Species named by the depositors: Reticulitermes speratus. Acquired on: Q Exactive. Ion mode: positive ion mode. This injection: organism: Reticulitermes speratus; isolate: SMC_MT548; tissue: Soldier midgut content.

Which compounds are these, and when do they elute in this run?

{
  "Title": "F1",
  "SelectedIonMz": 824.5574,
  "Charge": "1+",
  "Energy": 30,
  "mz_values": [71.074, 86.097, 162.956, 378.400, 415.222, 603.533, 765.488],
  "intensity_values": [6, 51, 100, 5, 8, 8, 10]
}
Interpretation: [M+K]+ of PC 36:2, C44H84NO8P. This ion alone may not settle the call. Confidence 0.90. Observed at 35.2 min.
Peak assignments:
- 162.956 = C2H5KO4P+
- 86.097 = C5H12N+

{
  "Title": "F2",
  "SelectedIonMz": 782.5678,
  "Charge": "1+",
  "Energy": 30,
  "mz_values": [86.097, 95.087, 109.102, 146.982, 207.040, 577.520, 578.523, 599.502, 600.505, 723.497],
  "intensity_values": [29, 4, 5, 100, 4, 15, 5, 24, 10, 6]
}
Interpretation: [M+Na]+ of PC 34:1, C42H82NO8P. Confidence 0.93. Observed at 34.7 min.
Peak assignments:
- 723.497 = C39H73NaO8P+ (C3H9N lost)
- 599.502 = C37H68NaO4+
- 577.520 = C37H69O4+
- 207.040 = C5H13NaO5P+
- 146.982 = C2H5NaO4P+
- 109.102 = C8H13+
- 95.087 = C7H11+
- 86.097 = C5H12N+

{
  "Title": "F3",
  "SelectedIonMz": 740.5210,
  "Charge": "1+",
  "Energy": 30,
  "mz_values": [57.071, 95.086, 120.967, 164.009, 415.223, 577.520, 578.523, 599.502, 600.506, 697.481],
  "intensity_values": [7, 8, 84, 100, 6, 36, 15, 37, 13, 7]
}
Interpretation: C39H76NNaO8P+; most likely C39H76NO8P as [M+Na]+. No structure assigned. Likely class: Glycerophospholipids. Confidence 0.90. Observed at 35.2 min.
Peak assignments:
- 697.481 = C37H71NaO8P+ (C2H5N lost)
- 599.502 = C37H68NaO4+
- 577.520 = C37H69O4+
- 415.223 = C19H37NaO6P+
- 164.009 = C2H8NNaO4P+
- 95.086 = C7H11+
- 57.071 = C4H9+

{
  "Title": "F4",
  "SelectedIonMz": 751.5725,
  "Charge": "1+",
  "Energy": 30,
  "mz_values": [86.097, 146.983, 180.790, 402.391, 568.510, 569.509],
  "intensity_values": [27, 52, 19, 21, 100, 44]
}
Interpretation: C41H81N2NaO6P+; most likely C41H81N2O6P as [M+Na]+. No structure assigned. Likely class: Sphingolipids. Confidence 0.93. Observed at 33.8 min.
Peak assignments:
- 568.510 = C38H66NO2+
- 146.983 = C2H5NaO4P+
- 86.097 = C5H12N+

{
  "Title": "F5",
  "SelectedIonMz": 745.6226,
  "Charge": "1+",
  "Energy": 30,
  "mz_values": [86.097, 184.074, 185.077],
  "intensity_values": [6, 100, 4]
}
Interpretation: SM 37:1;O2, C42H85N2O6P, [M+H]+; sphingomyelin by its class-specific fragments. Sum composition; the individual chains are not resolved. Observed at 35.3 min.
Peak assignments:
- 184.074 = C5H15NO4P+
- 86.097 = C5H12N+

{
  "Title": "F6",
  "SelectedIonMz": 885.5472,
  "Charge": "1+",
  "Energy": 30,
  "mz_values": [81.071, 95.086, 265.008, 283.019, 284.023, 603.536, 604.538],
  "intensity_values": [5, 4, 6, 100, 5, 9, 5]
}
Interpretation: C45H83NaO13P+; most likely C45H83O13P as [M+Na]+. No structure assigned. Confidence 0.94. Observed at 32.9 min.
Peak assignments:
- 283.019 = C6H13NaO9P+
- 95.086 = C7H11+
- 81.071 = C6H9+

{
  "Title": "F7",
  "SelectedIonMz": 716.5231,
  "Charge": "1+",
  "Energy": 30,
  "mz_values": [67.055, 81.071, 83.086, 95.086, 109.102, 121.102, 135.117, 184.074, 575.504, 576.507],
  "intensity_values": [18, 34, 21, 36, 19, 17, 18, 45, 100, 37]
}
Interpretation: Ion formula C39H75NO8P+; adduct and structure open. Confidence 0.99. Observed at 33.6 min.
Peak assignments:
- 575.504 = C37H67O4+
- 184.074 = C5H15NO4P+
- 135.117 = C10H15+
- 121.102 = C9H13+
- 109.102 = C8H13+
- 95.086 = C7H11+
- 83.086 = C6H11+
- 81.071 = C6H9+
- 67.055 = C5H7+

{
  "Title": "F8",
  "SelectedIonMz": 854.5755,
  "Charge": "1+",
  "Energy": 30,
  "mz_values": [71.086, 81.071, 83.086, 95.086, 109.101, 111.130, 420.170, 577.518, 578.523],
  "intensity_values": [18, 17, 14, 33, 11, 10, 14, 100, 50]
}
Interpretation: phosphatidylinositol; PI 34:1; C43H81O13P; [M+NH4]+. Only the total of carbons and double bonds is known. Observed at 32.5 min.
Peak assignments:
- 420.170 = C22H29O6P+•
- 109.101 = C8H13+
- 95.086 = C7H11+
- 83.086 = C6H11+
- 81.071 = C6H9+
- 71.086 = C5H11+

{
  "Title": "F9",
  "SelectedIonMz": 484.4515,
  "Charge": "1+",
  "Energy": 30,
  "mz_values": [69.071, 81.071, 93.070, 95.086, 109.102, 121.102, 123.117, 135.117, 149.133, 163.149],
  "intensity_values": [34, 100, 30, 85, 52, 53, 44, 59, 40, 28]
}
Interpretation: Ion formula C33H58NO+; adduct and structure open. Confidence 0.92. Observed at 34.6 min.
Peak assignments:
- 163.149 = C12H19+
- 149.133 = C11H17+
- 135.117 = C10H15+
- 123.117 = C9H15+
- 121.102 = C9H13+
- 109.102 = C8H13+
- 95.086 = C7H11+
- 93.070 = C7H9+
- 81.071 = C6H9+
- 69.071 = C5H9+

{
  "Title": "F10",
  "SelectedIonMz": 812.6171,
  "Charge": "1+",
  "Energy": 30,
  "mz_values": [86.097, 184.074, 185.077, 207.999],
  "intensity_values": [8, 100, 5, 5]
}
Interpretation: Level 3: PC 38:3 | C46H86NO8P | [M+H]+. Observed at 35.5 min.
Peak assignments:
- 184.074 = C5H15NO4P+
- 86.097 = C5H12N+

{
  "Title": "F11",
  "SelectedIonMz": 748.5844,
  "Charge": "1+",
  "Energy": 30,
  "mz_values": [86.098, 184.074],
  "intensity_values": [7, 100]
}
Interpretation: PC 33:0, C41H82NO8P, [M+H]+; phosphatidylcholine by its class-specific fragments. Observed at 35.0 min.
Peak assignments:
- 184.074 = C5H15NO4P+
- 86.098 = C5H12N+

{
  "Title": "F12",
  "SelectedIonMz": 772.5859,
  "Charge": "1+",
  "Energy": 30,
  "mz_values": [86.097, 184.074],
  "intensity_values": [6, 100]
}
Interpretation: Ion formula C43H83NO8P+; adduct and structure open. Likely class: Glycerophospholipids. Confidence 1.00. Observed at 34.0 min.
Peak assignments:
- 184.074 = C5H15NO4P+
- 86.097 = C5H12N+

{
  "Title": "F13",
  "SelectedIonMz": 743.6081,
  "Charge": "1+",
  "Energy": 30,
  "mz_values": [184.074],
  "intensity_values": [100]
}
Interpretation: SM 37:2;O2, C42H83N2O6P, [M+H]+; sphingomyelin by its class-specific fragments. Observed at 34.8 min.
Peak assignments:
- 184.074 = C5H15NO4P+

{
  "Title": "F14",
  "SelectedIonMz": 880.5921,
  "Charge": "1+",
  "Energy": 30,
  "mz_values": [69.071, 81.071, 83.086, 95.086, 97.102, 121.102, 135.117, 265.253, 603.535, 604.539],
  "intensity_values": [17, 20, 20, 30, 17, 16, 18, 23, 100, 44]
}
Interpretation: [M+NH4]+ of PI 36:2, C45H83O13P (rule-based lipid annotation). Only the total of carbons and double bonds is known. Observed at 32.8 min.
Peak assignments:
- 603.535 = C39H71O4+
- 265.253 = C18H33O+
- 135.117 = C10H15+
- 121.102 = C9H13+
- 97.102 = C7H13+
- 95.086 = C7H11+
- 83.086 = C6H11+
- 81.071 = C6H9+
- 69.071 = C5H9+

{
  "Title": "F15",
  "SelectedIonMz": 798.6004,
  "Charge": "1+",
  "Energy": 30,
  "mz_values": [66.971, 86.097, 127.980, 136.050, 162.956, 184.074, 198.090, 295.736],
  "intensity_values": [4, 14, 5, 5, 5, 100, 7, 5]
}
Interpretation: Ion formula C45H85NO8P+; adduct and structure open. Likely class: Glycerophospholipids. Confidence 0.99. Observed at 34.5 min.
Peak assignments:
- 198.090 = C6H17NO4P+
- 184.074 = C5H15NO4P+
- 86.097 = C5H12N+

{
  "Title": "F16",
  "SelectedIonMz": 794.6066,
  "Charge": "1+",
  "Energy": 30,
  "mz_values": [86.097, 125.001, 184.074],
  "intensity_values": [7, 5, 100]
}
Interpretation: Lipid: PC O-38:5 (C46H84NO7P, [M+H]+). Observed at 34.5 min.
Peak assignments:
- 184.074 = C5H15NO4P+
- 125.001 = C2H6O4P+
- 86.097 = C5H12N+

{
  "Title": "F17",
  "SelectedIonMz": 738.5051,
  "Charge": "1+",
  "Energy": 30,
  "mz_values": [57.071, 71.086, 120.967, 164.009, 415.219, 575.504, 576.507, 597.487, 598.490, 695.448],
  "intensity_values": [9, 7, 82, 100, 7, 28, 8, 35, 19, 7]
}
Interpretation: C39H74NNaO8P+; most likely C39H74NO8P as [M+Na]+. No structure assigned. Confidence 0.93. Observed at 33.7 min.
Peak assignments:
- 597.487 = C37H66NaO4+
- 575.504 = C37H67O4+
- 164.009 = C2H8NNaO4P+
- 71.086 = C5H11+
- 57.071 = C4H9+

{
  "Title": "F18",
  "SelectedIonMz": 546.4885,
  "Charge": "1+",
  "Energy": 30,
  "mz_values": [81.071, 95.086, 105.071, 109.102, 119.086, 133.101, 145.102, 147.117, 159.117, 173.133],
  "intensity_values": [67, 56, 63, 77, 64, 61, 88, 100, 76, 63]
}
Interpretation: The ion is best explained as C35H64NO3+. Observed at 35.7 min.
Peak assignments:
- 173.133 = C13H17+
- 159.117 = C12H15+
- 147.117 = C11H15+
- 145.102 = C11H13+
- 133.101 = C10H13+
- 119.086 = C9H11+
- 109.102 = C8H13+
- 105.071 = C8H9+
- 95.086 = C7H11+
- 81.071 = C6H9+

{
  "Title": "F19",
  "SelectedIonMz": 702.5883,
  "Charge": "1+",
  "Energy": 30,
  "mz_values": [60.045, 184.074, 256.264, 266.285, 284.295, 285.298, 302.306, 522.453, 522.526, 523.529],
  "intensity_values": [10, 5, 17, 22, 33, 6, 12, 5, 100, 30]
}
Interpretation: Level 3: C40H79NO8 | [M+H]+ | HexCer 34:0;O2 or isomer. Observed at 33.1 min.
Peak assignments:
- 522.526 = C34H68NO2+
- 302.306 = C18H40NO2+
- 284.295 = C18H38NO+
- 266.285 = C18H36N+
- 256.264 = C16H34NO+

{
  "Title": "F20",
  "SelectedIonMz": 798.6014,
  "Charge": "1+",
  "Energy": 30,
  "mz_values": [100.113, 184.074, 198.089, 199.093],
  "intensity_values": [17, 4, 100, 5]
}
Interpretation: Ion formula probably C45H85NO8P+. Observed at 33.8 min.
Peak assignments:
- 198.089 = C6H17NO4P+
- 184.074 = C5H15NO4P+
- 100.113 = C6H14N+

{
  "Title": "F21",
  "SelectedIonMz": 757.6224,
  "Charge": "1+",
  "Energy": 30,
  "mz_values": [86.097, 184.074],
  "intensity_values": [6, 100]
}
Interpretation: Lipid: SM 38:2;O2 (C43H85N2O6P, [M+H]+). Observed at 35.8 min.
Peak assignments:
- 184.074 = C5H15NO4P+
- 86.097 = C5H12N+

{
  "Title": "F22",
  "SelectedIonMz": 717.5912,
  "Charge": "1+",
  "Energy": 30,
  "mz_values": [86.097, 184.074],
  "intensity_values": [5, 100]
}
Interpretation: Level 3: SM 35:1;O2 | C40H81N2O6P | [M+H]+. Sum composition; the individual chains are not resolved. Observed at 32.9 min.
Peak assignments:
- 184.074 = C5H15NO4P+
- 86.097 = C5H12N+

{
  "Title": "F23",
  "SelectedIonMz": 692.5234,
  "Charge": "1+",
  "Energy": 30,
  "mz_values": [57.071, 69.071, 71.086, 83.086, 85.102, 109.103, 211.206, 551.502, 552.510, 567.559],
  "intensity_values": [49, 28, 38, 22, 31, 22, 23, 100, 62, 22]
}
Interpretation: PE 32:0, C37H74NO8P, [M+H]+; phosphatidylethanolamine by its class-specific fragments. Observed at 35.0 min.
Peak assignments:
- 211.206 = C14H27O+
- 85.102 = C6H13+
- 83.086 = C6H11+
- 71.086 = C5H11+
- 57.071 = C4H9+

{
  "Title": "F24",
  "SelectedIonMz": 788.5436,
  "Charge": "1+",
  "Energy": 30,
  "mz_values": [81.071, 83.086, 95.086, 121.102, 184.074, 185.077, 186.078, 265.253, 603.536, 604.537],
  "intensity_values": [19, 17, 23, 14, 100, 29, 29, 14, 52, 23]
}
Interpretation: Level 3: PS 36:2 | C42H78NO10P | [M+H]+. Observed at 33.6 min.
Peak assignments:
- 603.536 = C39H71O4+
- 265.253 = C18H33O+
- 121.102 = C9H13+
- 95.086 = C7H11+
- 83.086 = C6H11+
- 81.071 = C6H9+

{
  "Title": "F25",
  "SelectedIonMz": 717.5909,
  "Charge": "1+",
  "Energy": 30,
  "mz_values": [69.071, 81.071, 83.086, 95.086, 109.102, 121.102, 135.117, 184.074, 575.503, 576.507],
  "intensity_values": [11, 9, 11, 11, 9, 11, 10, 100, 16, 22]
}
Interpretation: C40H82N2O6P+; most likely C40H81N2O6P as [M+H]+. No structure assigned. Likely class: Sphingolipids. Confidence 0.90. Observed at 33.5 min.
Peak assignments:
- 184.074 = C5H15NO4P+
- 135.117 = C10H15+
- 121.102 = C9H13+
- 109.102 = C8H13+
- 95.086 = C7H11+
- 83.086 = C6H11+
- 81.071 = C6H9+
- 69.071 = C5H9+

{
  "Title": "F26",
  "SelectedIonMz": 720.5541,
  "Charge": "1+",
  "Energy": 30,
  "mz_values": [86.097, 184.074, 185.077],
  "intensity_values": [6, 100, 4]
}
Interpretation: PC 31:0, C39H78NO8P, [M+H]+; phosphatidylcholine by its class-specific fragments. Only the total of carbons and double bonds is known. Observed at 32.8 min.
Peak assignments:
- 184.074 = C5H15NO4P+
- 86.097 = C5H12N+

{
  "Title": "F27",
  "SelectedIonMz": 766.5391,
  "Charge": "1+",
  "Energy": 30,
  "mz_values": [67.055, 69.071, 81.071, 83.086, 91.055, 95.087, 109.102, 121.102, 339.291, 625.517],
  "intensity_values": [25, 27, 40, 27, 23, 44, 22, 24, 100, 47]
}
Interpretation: C43H77NO8P+; most likely C43H76NO8P as [M+H]+. No structure assigned. Confidence 0.93. Observed at 33.7 min.
Peak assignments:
- 339.291 = C21H39O3+
- 121.102 = C9H13+
- 109.102 = C8H13+
- 95.087 = C7H11+
- 91.055 = C7H7+
- 83.086 = C6H11+
- 81.071 = C6H9+
- 69.071 = C5H9+
- 67.055 = C5H7+

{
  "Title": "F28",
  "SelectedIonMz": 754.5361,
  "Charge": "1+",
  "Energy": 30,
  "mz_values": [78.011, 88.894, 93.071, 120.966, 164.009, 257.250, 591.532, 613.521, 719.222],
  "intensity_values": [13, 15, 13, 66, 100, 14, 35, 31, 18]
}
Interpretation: C40H78NNaO8P+; most likely C40H78NO8P as [M+Na]+. No structure assigned. Confidence 0.92. Observed at 35.8 min.
Peak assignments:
- 164.009 = C2H8NNaO4P+
- 93.071 = C7H9+

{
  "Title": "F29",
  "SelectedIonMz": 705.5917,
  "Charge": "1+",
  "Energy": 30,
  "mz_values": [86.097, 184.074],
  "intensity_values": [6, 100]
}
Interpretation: sphingomyelin; SM 34:0;O2; C39H81N2O6P; [M+H]+. Only the total of carbons and double bonds is known. Observed at 33.0 min.
Peak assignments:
- 184.074 = C5H15NO4P+
- 86.097 = C5H12N+
